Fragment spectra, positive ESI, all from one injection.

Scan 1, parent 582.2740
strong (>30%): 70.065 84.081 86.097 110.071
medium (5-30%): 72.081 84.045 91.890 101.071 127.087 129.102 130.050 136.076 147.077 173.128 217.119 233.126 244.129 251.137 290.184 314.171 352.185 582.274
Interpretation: C24H41N5NaO10+; most likely C24H41N5O10 as [M+Na]+. No structure assigned. Class: Polypeptides. This ion alone may not settle the call. Confidence 0.93. Elutes at 134 s.
Peak formulas, by exact mass: 582.274 = C24H41N5NaO10+ precursor; 352.185 = C15H27N3NaO5+; 314.171 = C14H24N3O5+; 290.184 = C14H25N3NaO2+; 251.137 = C11H20N2NaO3+; 244.129 = C10H18N3O4+; 233.126 = C11H18N2NaO2+; 217.119 = C9H17N2O4+; 173.128 = C8H17N2O2+; 147.077 = C5H11N2O3+; 136.076 = C8H10NO+; 130.050 = C5H8NO3+; 129.102 = C6H13N2O+; 127.087 = C6H11N2O+; 110.071 = C5H8N3+; 101.071 = C4H9N2O+; 86.097 = C5H12N+; 84.081 = C5H10N+; 84.045 = C4H6NO+; 72.081 = C4H10N+; 70.065 = C4H8N+

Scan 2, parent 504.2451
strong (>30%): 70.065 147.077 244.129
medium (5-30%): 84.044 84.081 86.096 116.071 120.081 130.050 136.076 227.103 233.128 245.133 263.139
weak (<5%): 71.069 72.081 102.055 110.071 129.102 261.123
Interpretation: Composition C24H34N5O7+; not identified further. Class: Polypeptides. Confidence 1.00. Elutes at 139 s.
Peak formulas, by exact mass: 263.139 = C14H19N2O3+; 244.129 = C10H18N3O4+; 233.128 = C13H17N2O2+; 227.103 = C10H15N2O4+; 147.077 = C5H11N2O3+; 136.076 = C8H10NO+; 130.050 = C5H8NO3+; 129.102 = C6H13N2O+; 120.081 = C8H10N+; 116.071 = C5H10NO2+; 86.096 = C5H12N+; 84.081 = C5H10N+; 84.044 = C4H6NO+; 72.081 = C4H10N+; 70.065 = C4H8N+

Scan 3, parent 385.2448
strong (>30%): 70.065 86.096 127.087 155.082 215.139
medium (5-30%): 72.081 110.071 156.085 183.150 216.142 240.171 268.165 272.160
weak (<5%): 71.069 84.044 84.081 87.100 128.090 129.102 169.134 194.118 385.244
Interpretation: C18H33N4O5+; most likely C18H32N4O5 as [M+H]+. No structure assigned. Class: Polypeptides. Confidence 0.98. Elutes at 138 s.
Peak formulas, by exact mass: 385.244 = C18H33N4O5+ precursor; 272.160 = C12H22N3O4+; 268.165 = C13H22N3O3+; 240.171 = C12H22N3O2+; 215.139 = C10H19N2O3+; 183.150 = C10H19N2O+; 169.134 = C9H17N2O+; 155.082 = C7H11N2O2+; 127.087 = C6H11N2O+; 110.071 = C5H8N3+; 86.096 = C5H12N+; 84.081 = C5H10N+; 84.044 = C4H6NO+; 72.081 = C4H10N+; 70.065 = C4H8N+
Candidates for C18H32N4O5 [M+H]+, with the chance of each: CCC(C)C(NC(=O)C1CCCN1C(=O)CN)C(=O)NC(C(=O)O)C(C)C (in silico): 0.13; CC(C)CC(NC(=O)C1CCCN1C(=O)CN)C(=O)NC(C(=O)O)C(C)C (in silico): 0.03; something else: 0.84

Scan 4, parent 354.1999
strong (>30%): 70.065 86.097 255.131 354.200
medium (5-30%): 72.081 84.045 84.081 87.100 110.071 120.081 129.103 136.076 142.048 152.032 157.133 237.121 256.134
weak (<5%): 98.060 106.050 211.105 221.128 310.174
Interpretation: C15H29N3NaO5+; most likely C15H29N3O5 as [M+Na]+. No structure assigned. Confidence 0.96. Elutes at 135 s.
Peak formulas, by exact mass: 354.200 = C15H29N3NaO5+ precursor; 310.174 = C13H25N3NaO4+ (loss of C2H4O); 255.131 = C10H20N2NaO4+ (loss of C5H9NO); 237.121 = C10H18N2NaO3+; 221.128 = C12H17N2O2+; 211.105 = C8H16N2NaO3+; 157.133 = C8H17N2O+; 152.032 = C5H7NNaO3+; 142.048 = C4H9NNaO3+; 136.076 = C8H10NO+; 129.103 = C6H13N2O+; 120.081 = C8H10N+; 110.071 = C5H8N3+; 106.050 = C3H8NO3+; 98.060 = C5H8NO+; 86.097 = C5H12N+; 84.081 = C5H10N+; 84.045 = C4H6NO+; 72.081 = C4H10N+; 70.065 = C4H8N+

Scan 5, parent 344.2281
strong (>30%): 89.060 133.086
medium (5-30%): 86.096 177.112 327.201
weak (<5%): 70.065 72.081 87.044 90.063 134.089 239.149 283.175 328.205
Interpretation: C14H30O8, seen as [M+NH4]+; assigned to heptaethylene glycol, OCCOCCOCCOCCOCCOCCOCCO. Confidence 0.96. Elutes at 134 s.
Peak formulas, by exact mass: 327.201 = C14H31O8+ (loss of NH3); 177.112 = C8H17O4+ from *CCOCCOCCOCCO; 133.086 = C6H13O3+ from *CCOCCOCCO; 89.060 = C4H9O2+ from *CCOCCO
Candidates for C14H30O8 [M+NH4]+, with the chance of each: heptaethylene glycol, OCCOCCOCCOCCOCCOCCOCCO: 0.96; something else: 0.04

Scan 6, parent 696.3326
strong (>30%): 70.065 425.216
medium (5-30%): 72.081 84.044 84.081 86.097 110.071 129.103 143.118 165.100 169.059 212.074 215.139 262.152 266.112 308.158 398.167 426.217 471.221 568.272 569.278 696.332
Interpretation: C32H47N7NaO9+; most likely C32H47N7O9 as [M+Na]+. No structure assigned. Confidence 0.98. Elutes at 139 s.
Peak formulas, by exact mass: 696.332 = C32H47N7NaO9+ precursor; 398.167 = C16H24N5O7+; 308.158 = C13H23N3NaO4+; 266.112 = C10H17N3NaO4+; 262.152 = C12H21N3NaO2+; 215.139 = C10H19N2O3+; 169.059 = C5H10N2NaO3+; 165.100 = C7H14N2NaO+; 143.118 = C7H15N2O+; 129.103 = C6H13N2O+; 110.071 = C5H8N3+; 86.097 = C5H12N+; 84.081 = C5H10N+; 84.044 = C4H6NO+; 72.081 = C4H10N+; 70.065 = C4H8N+
Candidates for C32H47N7O9 [M+Na]+, with the chance of each: CC(N)C(=O)NC(C(=O)N1CCCC1C(=O)NC(Cc1ccc(O)cc1)C(=O)N1CCCC1C(=O)NC(CCC(N)=O)C(=O)O)C(C)C: 0.12; CCC(C)C(NC(=O)CN)C(=O)N1CCCC1C(=O)NC(Cc1ccc(O)cc1)C(=O)N1CCCC1C(=O)NC(CCC(N)=O)C(=O)O (in silico): 0.03; something else: 0.85

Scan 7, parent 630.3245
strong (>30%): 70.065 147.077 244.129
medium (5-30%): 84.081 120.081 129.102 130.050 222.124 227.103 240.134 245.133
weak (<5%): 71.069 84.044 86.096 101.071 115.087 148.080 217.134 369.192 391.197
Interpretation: C30H44N7O8+; most likely C30H43N7O8 as [M+H]+. No structure assigned. Class: Polypeptides. Confidence 0.99. Elutes at 139 s.
Peak formulas, by exact mass: 244.129 = C10H18N3O4+; 240.134 = C11H18N3O3+; 227.103 = C10H15N2O4+; 222.124 = C11H16N3O2+; 147.077 = C5H11N2O3+; 130.050 = C5H8NO3+; 129.102 = C6H13N2O+; 120.081 = C8H10N+; 84.081 = C5H10N+; 70.065 = C4H8N+
Candidates for C30H43N7O8 [M+H]+, with the chance of each: NCCCCC(NC(=O)C1CCC(=O)N1)C(=O)NC(Cc1ccccc1)C(=O)N1CCCC1C(=O)NC(CCC(N)=O)C(=O)O (in silico): 0.23; something else: 0.77

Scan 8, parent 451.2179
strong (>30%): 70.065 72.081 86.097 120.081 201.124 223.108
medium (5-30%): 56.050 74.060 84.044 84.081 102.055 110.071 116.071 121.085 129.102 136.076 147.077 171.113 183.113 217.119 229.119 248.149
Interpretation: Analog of Glu-Val-Phe (CC(C)C(NC(=O)C(N)CCC(=O)O)C(=O)NC(Cc1ccccc1)C(=O)O); mass difference +57.0215, +C2H3NO. Ion C21H31N4O7+, neutral C21H30N4O7. Treat the relationship as a lead only. Elutes at 137 s.
Peak formulas, by exact mass: 229.119 = C10H17N2O4+; 223.108 = C11H15N2O3+; 201.124 = C9H17N2O3+; 183.113 = C9H15N2O2+; 171.113 = C8H15N2O2+; 136.076 = C8H10NO+; 129.102 = C6H13N2O+; 120.081 = C8H10N+; 116.071 = C5H10NO2+; 110.071 = C5H8N3+; 102.055 = C4H8NO2+; 86.097 = C5H12N+; 84.081 = C5H10N+; 84.044 = C4H6NO+; 74.060 = C3H8NO+; 72.081 = C4H10N+; 70.065 = C4H8N+; 56.050 = C3H6N+

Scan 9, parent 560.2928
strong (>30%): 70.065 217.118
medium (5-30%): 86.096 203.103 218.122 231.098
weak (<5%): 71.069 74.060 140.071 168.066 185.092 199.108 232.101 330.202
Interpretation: C24H42N5O10+; most likely C24H41N5O10 as [M+H]+. No structure assigned. Confidence 0.99. Elutes at 134 s.
Peak formulas, by exact mass: 231.098 = C9H15N2O5+; 217.118 = C9H17N2O4+; 203.103 = C8H15N2O4+; 86.096 = C5H12N+; 70.065 = C4H8N+
Candidates for C24H41N5O10 [M+H]+, with the chance of each: CCC(C)C(NC(=O)C(CCC(=O)O)NC(=O)C(N)C(C)O)C(=O)N1CCCC1C(=O)NC(C(=O)O)C(C)O (in silico): 0.20; something else: 0.80

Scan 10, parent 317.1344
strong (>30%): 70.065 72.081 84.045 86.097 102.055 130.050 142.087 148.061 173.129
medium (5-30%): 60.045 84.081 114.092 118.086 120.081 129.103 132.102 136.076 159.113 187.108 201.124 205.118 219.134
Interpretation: C13H21N2O7+; most likely C13H20N2O7 as [M+H]+. No structure assigned. Class: Carboxylic acids and derivatives. Confidence 0.97. Elutes at 133 s.
Peak formulas, by exact mass: 219.134 = C9H19N2O4+ (loss of C4H2O3); 205.118 = C8H17N2O4+; 201.124 = C9H17N2O3+; 187.108 = C8H15N2O3+; 173.129 = C8H17N2O2+; 159.113 = C7H15N2O2+; 148.061 = C5H10NO4+; 142.087 = C7H12NO2+; 136.076 = C8H10NO+; 132.102 = C6H14NO2+; 130.050 = C5H8NO3+; 129.103 = C6H13N2O+; 120.081 = C8H10N+; 118.086 = C5H12NO2+; 114.092 = C6H12NO+; 102.055 = C4H8NO2+; 86.097 = C5H12N+; 84.081 = C5H10N+; 84.045 = C4H6NO+; 72.081 = C4H10N+; 70.065 = C4H8N+; 60.045 = C2H6NO+

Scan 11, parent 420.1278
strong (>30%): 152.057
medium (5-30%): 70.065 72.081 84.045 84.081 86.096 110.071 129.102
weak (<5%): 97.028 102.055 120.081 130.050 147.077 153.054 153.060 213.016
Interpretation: C14H23N5O8P+; most likely C14H22N5O8P as [M+H]+. No structure assigned. Confidence 0.94. Elutes at 132 s.
Peak formulas, by exact mass: 213.016 = C5H10O7P+; 152.057 = C5H6N5O+; 129.102 = C6H13N2O+; 110.071 = C5H8N3+; 97.028 = C5H5O2+; 86.096 = C5H12N+; 84.081 = C5H10N+; 84.045 = C4H6NO+; 72.081 = C4H10N+; 70.065 = C4H8N+

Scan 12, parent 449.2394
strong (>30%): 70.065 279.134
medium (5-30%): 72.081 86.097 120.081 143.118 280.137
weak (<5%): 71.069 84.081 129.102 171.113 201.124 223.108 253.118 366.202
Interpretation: C22H33N4O6+; most likely C22H32N4O6 as [M+H]+. No structure assigned. Class: Polypeptides. Confidence 0.97. Elutes at 134 s.
Peak formulas, by exact mass: 279.134 = C14H19N2O4+; 143.118 = C7H15N2O+; 120.081 = C8H10N+; 86.097 = C5H12N+; 72.081 = C4H10N+; 70.065 = C4H8N+
Candidates for C22H32N4O6 [M+H]+, with the chance of each: CCC(C)C(NC(=O)CN)C(=O)N1CCCC1C(=O)NC(Cc1ccc(O)cc1)C(=O)O (in silico): 0.09; CC(C)CC(NC(=O)CN)C(=O)N1CCCC1C(=O)NC(Cc1ccc(O)cc1)C(=O)O (in silico): 0.03; something else: 0.88

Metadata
Species: Lactobacillus gasseri
Instrument: Q Exactive
Preparation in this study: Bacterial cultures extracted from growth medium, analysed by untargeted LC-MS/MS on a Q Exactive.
Treatment: no bile acids (control)
Strain: G000014425 | Lactobacillus gasseri ATCC 33323 = JCM 1131
Material: bacterial culture
Time: 0 h
Project: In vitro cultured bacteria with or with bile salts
